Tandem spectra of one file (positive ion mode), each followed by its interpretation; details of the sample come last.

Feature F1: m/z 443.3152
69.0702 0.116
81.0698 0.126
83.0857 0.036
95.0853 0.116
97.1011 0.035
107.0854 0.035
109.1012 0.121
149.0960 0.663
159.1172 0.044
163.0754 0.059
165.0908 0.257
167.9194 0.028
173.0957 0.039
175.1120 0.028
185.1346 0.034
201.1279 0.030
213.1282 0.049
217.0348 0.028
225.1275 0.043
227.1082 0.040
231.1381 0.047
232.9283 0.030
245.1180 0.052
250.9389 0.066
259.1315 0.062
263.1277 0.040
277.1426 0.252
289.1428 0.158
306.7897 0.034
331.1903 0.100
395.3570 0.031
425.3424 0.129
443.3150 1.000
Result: The ion is C28H43O4+. Confidence 0.95. It comes off at 6.6 min.
Peak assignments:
- m/z 443.3150 C28H43O4+ precursor
- m/z 331.1903 C20H27O4+
- m/z 289.1428 C17H21O4+
- m/z 277.1426 C16H21O4+
- m/z 263.1277 C15H19O4+
- m/z 245.1180 C15H17O3+
- m/z 231.1381 C15H19O2+
- m/z 225.1275 C16H17O+
- m/z 213.1282 C15H17O+
- m/z 201.1279 C14H17O+
- m/z 175.1120 C12H15O+
- m/z 173.0957 C12H13O+
- m/z 165.0908 C10H13O2+
- m/z 163.0754 C10H11O2+
- m/z 159.1172 C12H15+
- m/z 149.0960 C10H13O+
- m/z 109.1012 C8H13+
- m/z 107.0854 C8H11+
- m/z 97.1011 C7H13+
- m/z 95.0853 C7H11+
- m/z 83.0857 C6H11+
- m/z 81.0698 C6H9+
- m/z 69.0702 C5H9+

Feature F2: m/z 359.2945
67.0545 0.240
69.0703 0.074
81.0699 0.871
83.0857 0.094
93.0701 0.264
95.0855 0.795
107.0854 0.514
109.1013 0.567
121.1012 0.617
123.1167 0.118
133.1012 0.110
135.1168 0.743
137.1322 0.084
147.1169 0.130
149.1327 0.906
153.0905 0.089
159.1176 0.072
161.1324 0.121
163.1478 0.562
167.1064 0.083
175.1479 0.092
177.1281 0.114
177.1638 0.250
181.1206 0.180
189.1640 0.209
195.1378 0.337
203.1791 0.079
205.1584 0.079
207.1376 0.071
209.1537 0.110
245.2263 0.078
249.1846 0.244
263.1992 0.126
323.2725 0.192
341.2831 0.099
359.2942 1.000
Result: The ion is C24H39O2+. Likely class: Steroids and steroid derivatives. Confidence 1.00. It comes off at 6.6 min.
Peak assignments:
- m/z 359.2942 C24H39O2+ precursor
- m/z 341.2831 C24H37O+ loss of H2O
- m/z 323.2725 C24H35+ loss of 2 H2O
- m/z 249.1846 C16H25O2+
- m/z 245.2263 C18H29+
- m/z 209.1537 C13H21O2+
- m/z 207.1376 C13H19O2+
- m/z 205.1584 C14H21O+
- m/z 203.1791 C15H23+
- m/z 195.1378 C12H19O2+
- m/z 189.1640 C14H21+
- m/z 177.1638 C13H21+
- m/z 177.1281 C12H17O+
- m/z 175.1479 C13H19+
- m/z 167.1064 C10H15O2+
- m/z 163.1478 C12H19+
- m/z 161.1324 C12H17+
- m/z 159.1176 C12H15+
- m/z 153.0905 C9H13O2+
- m/z 149.1327 C11H17+
- m/z 147.1169 C11H15+
- m/z 137.1322 C10H17+
- m/z 135.1168 C10H15+
- m/z 133.1012 C10H13+
- m/z 123.1167 C9H15+
- m/z 121.1012 C9H13+
- m/z 109.1013 C8H13+
- m/z 107.0854 C8H11+
- m/z 95.0855 C7H11+
- m/z 93.0701 C7H9+
- m/z 83.0857 C6H11+
- m/z 81.0699 C6H9+
- m/z 69.0703 C5H9+
- m/z 67.0545 C5H7+

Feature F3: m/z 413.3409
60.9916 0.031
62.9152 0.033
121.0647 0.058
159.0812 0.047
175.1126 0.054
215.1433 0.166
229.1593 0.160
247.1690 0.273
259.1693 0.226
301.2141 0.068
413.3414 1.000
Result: The ion is C28H45O2+. Confidence 0.97. It comes off at 8.4 min.
Peak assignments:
- m/z 413.3414 C28H45O2+ precursor
- m/z 259.1693 C17H23O2+
- m/z 247.1690 C16H23O2+
- m/z 229.1593 C16H21O+
- m/z 215.1433 C15H19O+
- m/z 175.1126 C12H15O+
- m/z 159.0812 C11H11O+
- m/z 121.0647 C8H9O+

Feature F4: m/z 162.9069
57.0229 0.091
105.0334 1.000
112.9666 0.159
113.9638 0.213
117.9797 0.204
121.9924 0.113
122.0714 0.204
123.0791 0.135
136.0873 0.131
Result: No confident match or formula. It comes off at 7.8 min.

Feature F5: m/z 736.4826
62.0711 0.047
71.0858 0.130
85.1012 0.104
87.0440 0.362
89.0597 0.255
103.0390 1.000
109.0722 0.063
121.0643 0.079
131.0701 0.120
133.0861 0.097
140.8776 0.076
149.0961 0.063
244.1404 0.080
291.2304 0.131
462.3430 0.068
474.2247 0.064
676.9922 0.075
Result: C37H70NO13+; most likely C37H66O13 as [M+NH4]+. No structure assigned. Confidence 0.96. It comes off at 6.7 min.
Chance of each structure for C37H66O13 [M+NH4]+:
- CCCCCCCCCc1ccc(OCCOCCOCCOCCOCCOCCOCCOCCOCCOCCOCC(=O)O)cc1 (45%)
- CCC(C)CCC(CC)c1ccc(OCCOCCOCCOCCOCCOCCOCCOCCOCCOCCOCC(=O)O)cc1 (7%)
- none of these (48%)
Peak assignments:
- m/z 462.3430 C24H48NO7+
- m/z 149.0961 C10H13O+
- m/z 133.0861 C6H13O3+
- m/z 131.0701 C6H11O3+
- m/z 121.0643 C8H9O+
- m/z 103.0390 C4H7O3+
- m/z 89.0597 C4H9O2+
- m/z 87.0440 C4H7O2+
- m/z 85.1012 C6H13+
- m/z 71.0858 C5H11+

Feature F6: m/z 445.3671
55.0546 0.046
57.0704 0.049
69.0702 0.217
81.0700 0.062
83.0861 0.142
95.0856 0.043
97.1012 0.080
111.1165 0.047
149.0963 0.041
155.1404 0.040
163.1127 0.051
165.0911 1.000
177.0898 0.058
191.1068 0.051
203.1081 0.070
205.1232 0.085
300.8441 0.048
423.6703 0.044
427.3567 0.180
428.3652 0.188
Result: The ion is C29H49O3+. Likely class: Prenol lipids. Confidence 1.00. It comes off at 8.6 min.
Peak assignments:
- m/z 428.3652 C29H48O2+•
- m/z 427.3567 C29H47O2+ loss of H2O
- m/z 205.1232 C13H17O2+
- m/z 191.1068 C12H15O2+
- m/z 165.0911 C10H13O2+
- m/z 149.0963 C10H13O+
- m/z 111.1165 C8H15+
- m/z 97.1012 C7H13+
- m/z 95.0856 C7H11+
- m/z 83.0861 C6H11+
- m/z 81.0700 C6H9+
- m/z 69.0702 C5H9+
- m/z 57.0704 C4H9+
- m/z 55.0546 C4H7+

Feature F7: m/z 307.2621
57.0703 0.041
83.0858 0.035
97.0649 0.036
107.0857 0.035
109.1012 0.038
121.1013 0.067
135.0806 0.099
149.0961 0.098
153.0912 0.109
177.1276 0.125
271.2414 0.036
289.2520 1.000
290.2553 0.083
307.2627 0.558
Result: C20H35O2+; most likely C20H34O2 as [M+H]+. No structure assigned. Confidence 0.85. It comes off at 7.0 min.
Peak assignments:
- m/z 307.2627 C20H35O2+ precursor
- m/z 289.2520 C20H33O+ loss of H2O
- m/z 177.1276 C12H17O+
- m/z 153.0912 C9H13O2+
- m/z 149.0961 C10H13O+
- m/z 135.0806 C9H11O+
- m/z 121.1013 C9H13+
- m/z 57.0703 C4H9+

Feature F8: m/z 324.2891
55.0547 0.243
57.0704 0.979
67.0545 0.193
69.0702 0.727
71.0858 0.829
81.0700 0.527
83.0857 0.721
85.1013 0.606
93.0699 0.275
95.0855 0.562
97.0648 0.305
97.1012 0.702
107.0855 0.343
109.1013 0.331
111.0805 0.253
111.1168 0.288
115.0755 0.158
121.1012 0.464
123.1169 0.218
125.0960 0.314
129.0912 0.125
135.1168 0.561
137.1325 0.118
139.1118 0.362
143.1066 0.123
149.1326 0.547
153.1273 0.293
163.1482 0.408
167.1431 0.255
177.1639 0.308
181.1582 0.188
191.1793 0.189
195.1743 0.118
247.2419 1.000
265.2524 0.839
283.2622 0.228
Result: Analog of FA 18:1 amide; mass difference +42.0106, +C2H2O. So [M+H]+ of C20H37NO2. Probably an acetyl group added; the site is not known. The formula is firmer than the structure. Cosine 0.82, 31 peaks. It comes off at 6.9 min.
Peak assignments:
- m/z 265.2524 C18H33O+ loss of C2H5NO
- m/z 247.2419 C18H31+ loss of C2H7NO2
- m/z 195.1743 C13H23O+
- m/z 191.1793 C14H23+
- m/z 177.1639 C13H21+
- m/z 167.1431 C11H19O+
- m/z 163.1482 C12H19+
- m/z 153.1273 C10H17O+
- m/z 149.1326 C11H17+
- m/z 139.1118 C9H15O+
- m/z 137.1325 C10H17+
- m/z 135.1168 C10H15+
- m/z 125.0960 C8H13O+
- m/z 123.1169 C9H15+
- m/z 121.1012 C9H13+
- m/z 111.1168 C8H15+
- m/z 111.0805 C7H11O+
- m/z 109.1013 C8H13+
- m/z 107.0855 C8H11+
- m/z 97.1012 C7H13+
- m/z 97.0648 C6H9O+
- m/z 95.0855 C7H11+
- m/z 93.0699 C7H9+
- m/z 85.1013 C6H13+
- m/z 83.0857 C6H11+
- m/z 81.0700 C6H9+
- m/z 71.0858 C5H11+
- m/z 69.0702 C5H9+
- m/z 67.0545 C5H7+
- m/z 57.0704 C4H9+
- m/z 55.0547 C4H7+

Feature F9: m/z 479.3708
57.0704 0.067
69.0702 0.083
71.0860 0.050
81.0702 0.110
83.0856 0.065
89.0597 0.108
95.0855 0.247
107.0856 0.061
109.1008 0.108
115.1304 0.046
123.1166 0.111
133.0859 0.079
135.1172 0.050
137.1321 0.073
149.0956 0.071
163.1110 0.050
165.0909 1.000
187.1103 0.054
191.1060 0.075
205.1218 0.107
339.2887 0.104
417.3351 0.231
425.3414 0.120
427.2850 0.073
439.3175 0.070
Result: C29H51O5+; most likely C29H50O5 as [M+H]+. No structure assigned. Likely class: Prenol lipids. Confidence 0.93. It comes off at 6.4 min.
Chance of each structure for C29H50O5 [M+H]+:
- Cc1c(C)c2c(c(C)c1O)CCC(C)(CCCC(C)CCCC(C)(O)CCC(O)C(C)(C)O)O2 (30%)
- Cc1c(C)c2c(c(C)c1O)CCC(C)(CCCC(CO)CCCC(CO)CCCC(C)CO)O2 (12%)
- CCC(O)C(O)CCC(C)(O)CCCC(C)CCCC1(C)CCc2c(C)c(O)c(C)c(C)c2O1 (6%)
- none of these (52%)
Peak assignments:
- m/z 425.3414 C29H45O2+ loss of 3 H2O
- m/z 417.3351 C27H45O3+ loss of C2H6O2
- m/z 339.2887 C21H39O3+
- m/z 205.1218 C13H17O2+
- m/z 191.1060 C12H15O2+
- m/z 165.0909 C10H13O2+
- m/z 163.1110 C11H15O+
- m/z 149.0956 C10H13O+
- m/z 137.1321 C10H17+
- m/z 135.1172 C10H15+
- m/z 123.1166 C9H15+
- m/z 109.1008 C8H13+
- m/z 107.0856 C8H11+
- m/z 95.0855 C7H11+
- m/z 83.0856 C6H11+
- m/z 81.0702 C6H9+
- m/z 71.0860 C5H11+
- m/z 69.0702 C5H9+
- m/z 57.0704 C4H9+

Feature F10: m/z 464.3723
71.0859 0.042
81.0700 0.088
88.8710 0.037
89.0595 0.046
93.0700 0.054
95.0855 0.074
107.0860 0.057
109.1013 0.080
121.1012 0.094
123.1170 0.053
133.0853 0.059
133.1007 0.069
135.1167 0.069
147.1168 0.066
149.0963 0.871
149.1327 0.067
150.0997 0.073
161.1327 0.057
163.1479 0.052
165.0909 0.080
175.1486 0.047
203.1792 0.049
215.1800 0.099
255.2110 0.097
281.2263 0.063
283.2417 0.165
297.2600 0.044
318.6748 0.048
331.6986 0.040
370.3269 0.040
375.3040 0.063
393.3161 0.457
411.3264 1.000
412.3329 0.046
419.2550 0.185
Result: C28H50NO4+; most likely C28H46O4 as [M+NH4]+. No structure assigned. Likely class: Steroids and steroid derivatives. Confidence 0.96. It comes off at 6.8 min.
Peak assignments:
- m/z 411.3264 C28H43O2+ loss of 2 H2O + NH3
- m/z 393.3161 C28H41O+ loss of H9NO3
- m/z 375.3040 C28H39+ loss of H11NO4
- m/z 255.2110 C19H27+
- m/z 215.1800 C16H23+
- m/z 203.1792 C15H23+
- m/z 175.1486 C13H19+
- m/z 165.0909 C10H13O2+
- m/z 163.1479 C12H19+
- m/z 161.1327 C12H17+
- m/z 149.1327 C11H17+
- m/z 149.0963 C10H13O+
- m/z 147.1168 C11H15+
- m/z 135.1167 C10H15+
- m/z 133.1007 C10H13+
- m/z 123.1170 C9H15+
- m/z 121.1012 C9H13+
- m/z 109.1013 C8H13+
- m/z 107.0860 C8H11+
- m/z 95.0855 C7H11+
- m/z 93.0700 C7H9+
- m/z 81.0700 C6H9+
- m/z 71.0859 C5H11+

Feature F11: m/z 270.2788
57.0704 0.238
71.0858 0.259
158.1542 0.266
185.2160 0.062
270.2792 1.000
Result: C17H36NO+; most likely C17H35NO as [M+H]+. No structure assigned. Confidence 0.97. It comes off at 7.7 min.
Chance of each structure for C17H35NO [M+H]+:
- N,N-bis(2-ethylhexyl)formamide, CCCCC(CC)CN(C=O)CC(CC)CCCC (28%)
- N,N-dioctylformamide, CCCCCCCCN(C=O)CCCCCCCC (6%)
- N-octylnonanamide, CCCCCCCCNC(=O)CCCCCCCC (4%)
- none of these (62%)
Peak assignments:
- m/z 270.2792 C17H36NO+ precursor
- m/z 158.1542 C9H20NO+
- m/z 71.0858 C5H11+
- m/z 57.0704 C4H9+

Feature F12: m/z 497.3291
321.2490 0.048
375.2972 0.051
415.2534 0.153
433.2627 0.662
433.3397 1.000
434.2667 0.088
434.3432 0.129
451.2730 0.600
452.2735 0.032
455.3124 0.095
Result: Unassigned. It comes off at 6.7 min.

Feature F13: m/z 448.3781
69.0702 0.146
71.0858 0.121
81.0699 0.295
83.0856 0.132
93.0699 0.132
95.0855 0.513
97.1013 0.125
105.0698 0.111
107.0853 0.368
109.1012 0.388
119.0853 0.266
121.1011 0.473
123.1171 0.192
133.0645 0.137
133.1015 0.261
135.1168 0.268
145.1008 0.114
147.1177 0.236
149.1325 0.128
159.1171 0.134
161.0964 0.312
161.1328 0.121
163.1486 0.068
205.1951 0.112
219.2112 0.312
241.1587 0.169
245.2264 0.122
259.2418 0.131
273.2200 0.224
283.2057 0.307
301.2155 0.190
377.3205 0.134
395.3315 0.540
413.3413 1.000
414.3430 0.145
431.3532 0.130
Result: C28H50NO3+; most likely C28H46O3 as [M+NH4]+. No structure assigned. Confidence 0.98. It comes off at 7.3 min.
Chance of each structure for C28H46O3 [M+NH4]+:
- CC(C)CCCC(C)C1CC=C2C(=O)CCC3C(C)C(O)CCC3(C)C(=O)CCC21C (7%)
- 4alpha-carboxy-5alpha-cholest-8-ene-3beta-ol, CC(C)CCCC(C)C1CCC2C3=C(CCC21C)C1(C)CCC(O)C(C(=O)O)C1CC3 (4%)
- C=C1C(=CC=C2CCCC3(C)C2CCC3C(C)CCCC(C)(C)O)CC(O)CC1CO (4%)
- none of these (85%)
Peak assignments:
- m/z 431.3532 C28H47O3+ loss of NH3
- m/z 413.3413 C28H45O2+ loss of H2O + NH3
- m/z 395.3315 C28H43O+ loss of 2 H2O + NH3
- m/z 377.3205 C28H41+ loss of H9NO3
- m/z 273.2200 C19H29O+
- m/z 259.2418 C19H31+
- m/z 245.2264 C18H29+
- m/z 241.1587 C17H21O+
- m/z 219.2112 C16H27+
- m/z 205.1951 C15H25+
- m/z 163.1486 C12H19+
- m/z 161.1328 C12H17+
- m/z 161.0964 C11H13O+
- m/z 159.1171 C12H15+
- m/z 149.1325 C11H17+
- m/z 147.1177 C11H15+
- m/z 145.1008 C11H13+
- m/z 135.1168 C10H15+
- m/z 133.1015 C10H13+
- m/z 133.0645 C9H9O+
- m/z 123.1171 C9H15+
- m/z 121.1011 C9H13+
- m/z 119.0853 C9H11+
- m/z 109.1012 C8H13+
- m/z 107.0853 C8H11+
- m/z 105.0698 C8H9+
- m/z 97.1013 C7H13+
- m/z 95.0855 C7H11+
- m/z 93.0699 C7H9+
- m/z 83.0856 C6H11+
- m/z 81.0699 C6H9+
- m/z 71.0858 C5H11+
- m/z 69.0702 C5H9+

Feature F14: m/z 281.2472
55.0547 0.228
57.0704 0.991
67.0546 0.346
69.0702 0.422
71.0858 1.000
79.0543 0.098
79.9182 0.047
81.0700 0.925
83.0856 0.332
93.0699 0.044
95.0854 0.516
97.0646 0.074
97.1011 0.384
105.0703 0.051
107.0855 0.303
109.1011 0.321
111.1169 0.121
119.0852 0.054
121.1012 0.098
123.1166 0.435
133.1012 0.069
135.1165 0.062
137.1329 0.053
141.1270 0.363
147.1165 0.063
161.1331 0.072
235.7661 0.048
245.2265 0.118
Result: The ion is C18H33O2+. Likely class: Fatty Acyls. Confidence 1.00. It comes off at 7.0 min.
Peak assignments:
- m/z 245.2265 C18H29+ loss of 2 H2O
- m/z 147.1165 C11H15+
- m/z 141.1270 C9H17O+
- m/z 137.1329 C10H17+
- m/z 135.1165 C10H15+
- m/z 133.1012 C10H13+
- m/z 123.1166 C9H15+
- m/z 121.1012 C9H13+
- m/z 119.0852 C9H11+
- m/z 111.1169 C8H15+
- m/z 109.1011 C8H13+
- m/z 107.0855 C8H11+
- m/z 105.0703 C8H9+
- m/z 97.1011 C7H13+
- m/z 97.0646 C6H9O+
- m/z 95.0854 C7H11+
- m/z 93.0699 C7H9+
- m/z 83.0856 C6H11+
- m/z 81.0700 C6H9+
- m/z 79.0543 C6H7+
- m/z 71.0858 C5H11+
- m/z 69.0702 C5H9+
- m/z 67.0546 C5H7+
- m/z 57.0704 C4H9+
- m/z 55.0547 C4H7+

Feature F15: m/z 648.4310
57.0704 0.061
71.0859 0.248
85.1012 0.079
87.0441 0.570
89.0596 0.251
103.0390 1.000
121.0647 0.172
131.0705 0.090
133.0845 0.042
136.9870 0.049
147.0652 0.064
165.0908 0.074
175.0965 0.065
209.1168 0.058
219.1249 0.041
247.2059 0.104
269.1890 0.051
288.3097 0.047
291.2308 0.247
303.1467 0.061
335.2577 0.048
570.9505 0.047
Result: C33H62NO11+; most likely C33H58O11 as [M+NH4]+. No structure assigned. Likely class: Phenol ethers. Confidence 0.97. It comes off at 6.8 min.
Chance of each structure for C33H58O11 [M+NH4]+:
- CCCCCCCCCc1ccc(OCCOCCOCCOCCOCCOCCOCCOCCOCC(=O)O)cc1 (in silico) (11%)
- CCC(C)CCC(CC)c1ccc(OCCOCCOCCOCCOCCOCCOCCOCCOCC(=O)O)cc1 (5%)
- none of these (84%)
Peak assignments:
- m/z 335.2577 C21H35O3+
- m/z 291.2308 C19H31O2+
- m/z 269.1890 C19H25O+
- m/z 247.2059 C17H27O+
- m/z 209.1168 C12H17O3+
- m/z 175.0965 C8H15O4+
- m/z 165.0908 C10H13O2+
- m/z 147.0652 C6H11O4+
- m/z 131.0705 C6H11O3+
- m/z 121.0647 C8H9O+
- m/z 103.0390 C4H7O3+
- m/z 89.0596 C4H9O2+
- m/z 87.0441 C4H7O2+
- m/z 85.1012 C6H13+
- m/z 71.0859 C5H11+
- m/z 57.0704 C4H9+

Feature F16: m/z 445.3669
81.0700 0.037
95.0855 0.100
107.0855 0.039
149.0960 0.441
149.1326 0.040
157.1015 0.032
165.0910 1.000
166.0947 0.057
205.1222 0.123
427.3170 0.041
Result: The ion is C29H49O3+. Likely class: Prenol lipids. Confidence 1.00. It comes off at 7.0 min.
Peak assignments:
- m/z 205.1222 C13H17O2+
- m/z 165.0910 C10H13O2+
- m/z 149.0960 C10H13O+
- m/z 95.0855 C7H11+

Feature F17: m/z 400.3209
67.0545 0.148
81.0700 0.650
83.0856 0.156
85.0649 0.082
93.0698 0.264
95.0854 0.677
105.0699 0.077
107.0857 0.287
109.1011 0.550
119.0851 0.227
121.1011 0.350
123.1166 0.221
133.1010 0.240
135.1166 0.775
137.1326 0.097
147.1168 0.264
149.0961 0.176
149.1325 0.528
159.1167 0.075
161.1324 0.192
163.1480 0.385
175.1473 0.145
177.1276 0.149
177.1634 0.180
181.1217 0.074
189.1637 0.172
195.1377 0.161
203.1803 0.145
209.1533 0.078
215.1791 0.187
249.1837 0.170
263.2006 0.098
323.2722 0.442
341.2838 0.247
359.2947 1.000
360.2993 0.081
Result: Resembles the [M+H]+ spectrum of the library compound (CC(CCC(=O)O)C1CCC2C3CCC4CC(NCC(=O)O)CCC4(C)C3CCC12C, m/z 434.3265); the precursor differs by -H2O2. That gives C26H41NO2 ([M+H]+). The scaffold is a hypothesis. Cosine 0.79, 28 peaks. It comes off at 6.7 min.
Peak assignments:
- m/z 359.2947 C24H39O2+ loss of C2H3N
- m/z 341.2838 C24H37O+ loss of C2H5NO
- m/z 323.2722 C24H35+ loss of C2H7NO2
- m/z 263.2006 C17H27O2+
- m/z 215.1791 C16H23+
- m/z 209.1533 C13H21O2+
- m/z 203.1803 C15H23+
- m/z 195.1377 C12H19O2+
- m/z 189.1637 C14H21+
- m/z 181.1217 C11H17O2+
- m/z 177.1634 C13H21+
- m/z 177.1276 C12H17O+
- m/z 175.1473 C13H19+
- m/z 163.1480 C12H19+
- m/z 161.1324 C12H17+
- m/z 149.1325 C11H17+
- m/z 147.1168 C11H15+
- m/z 137.1326 C10H17+
- m/z 135.1166 C10H15+
- m/z 133.1010 C10H13+
- m/z 123.1166 C9H15+
- m/z 121.1011 C9H13+
- m/z 119.0851 C9H11+
- m/z 109.1011 C8H13+
- m/z 107.0857 C8H11+
- m/z 95.0854 C7H11+
- m/z 93.0698 C7H9+
- m/z 83.0856 C6H11+
- m/z 81.0700 C6H9+

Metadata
Species: Rattus norvegicus
MS platform: maXis
Sample: method: C18 reverse-phase LC-MS/MS, positive polarity; material: feces
Data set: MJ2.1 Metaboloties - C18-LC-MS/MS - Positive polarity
